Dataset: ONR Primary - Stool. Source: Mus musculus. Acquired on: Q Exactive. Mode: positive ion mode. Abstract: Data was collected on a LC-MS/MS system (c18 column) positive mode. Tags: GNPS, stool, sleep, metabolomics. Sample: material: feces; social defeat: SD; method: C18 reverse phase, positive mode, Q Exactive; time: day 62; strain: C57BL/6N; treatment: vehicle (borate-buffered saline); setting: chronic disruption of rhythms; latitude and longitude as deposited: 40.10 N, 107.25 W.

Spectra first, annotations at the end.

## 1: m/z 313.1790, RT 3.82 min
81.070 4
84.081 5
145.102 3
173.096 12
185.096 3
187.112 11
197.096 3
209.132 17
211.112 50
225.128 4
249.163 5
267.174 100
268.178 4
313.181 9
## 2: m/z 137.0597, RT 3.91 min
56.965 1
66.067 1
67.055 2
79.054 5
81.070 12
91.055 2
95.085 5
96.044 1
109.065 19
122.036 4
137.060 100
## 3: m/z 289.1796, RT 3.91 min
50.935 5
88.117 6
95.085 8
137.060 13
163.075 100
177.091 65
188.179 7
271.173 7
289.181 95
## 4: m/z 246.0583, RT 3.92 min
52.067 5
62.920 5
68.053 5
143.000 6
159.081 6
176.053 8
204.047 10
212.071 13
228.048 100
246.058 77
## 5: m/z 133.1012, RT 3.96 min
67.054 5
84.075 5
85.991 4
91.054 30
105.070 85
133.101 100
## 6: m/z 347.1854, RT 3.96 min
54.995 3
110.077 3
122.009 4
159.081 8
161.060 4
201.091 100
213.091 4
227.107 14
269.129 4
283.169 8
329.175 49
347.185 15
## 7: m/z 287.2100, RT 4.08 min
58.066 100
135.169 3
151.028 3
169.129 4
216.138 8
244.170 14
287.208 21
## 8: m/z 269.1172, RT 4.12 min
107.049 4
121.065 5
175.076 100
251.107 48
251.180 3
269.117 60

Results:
1 (313.1790): The ion is C20H25O3+.
Assigned peaks: 313.181: C20H25O3+ precursor; 267.174: C19H23O+ (CH2O2 lost); 249.163: C19H21+ (CH2O2 + H2O lost); 211.112: C15H15O+; 209.132: C16H17+; 187.112: C13H15O+; 173.096: C12H13O+
2 (137.0597): The ion is C8H9O2+.
Assigned peaks: 137.060: C8H9O2+ precursor; 122.036: C7H6O2+•; 109.065: C7H9O+ (CO lost); 91.055: C7H7+ (CH2O2 lost); 81.070: C6H9+ (C2O2 lost); 79.054: C6H7+ (C2H2O2 lost); 67.055: C5H7+ (C3H2O2 lost)
3 (289.1796): The ion is C18H25O3+. Class: Prenol lipids.
Assigned peaks: 289.181: C18H25O3+ precursor; 177.091: C11H13O2+; 163.075: C10H11O2+; 137.060: C8H9O2+; 95.085: C7H11+
4 (246.0583): Ion C13H12NO2S+, likely [M+H]+ of C13H11NO2S; structure open.
Assigned peaks: 246.058: C13H12NO2S+ precursor; 228.048: C13H10NOS+ (H2O lost); 212.071: C13H10NO2+ (H2S lost); 204.047: C11H10NOS+ (C2H2O lost); 176.053: C10H10NS+ (C3H2O2 lost); 159.081: C11H11O+ (C2HNOS lost)
5 (133.1012): The ion is C10H13+.
Assigned peaks: 133.101: C10H13+ precursor; 105.070: C8H9+ (C2H4 lost); 91.054: C7H7+ (C3H6 lost); 67.054: C5H7+ (C5H6 lost)
6 (347.1854): The ion is C20H27O5+. Class: Prenol lipids.
Assigned peaks: 347.185: C20H27O5+ precursor; 329.175: C20H25O4+ (H2O lost); 283.169: C19H23O2+ (CH2O2 + H2O lost); 227.107: C15H15O2+; 201.091: C13H13O2+; 161.060: C10H9O2+; 159.081: C11H11O+
7 (287.2100): No confident match or formula.
8 (269.1172): The ion is C17H17O3+.
Assigned peaks: 269.117: C17H17O3+ precursor; 251.107: C17H15O2+ (H2O lost); 175.076: C11H11O2+ (C6H6O lost); 121.065: C8H9O+; 107.049: C7H7O+
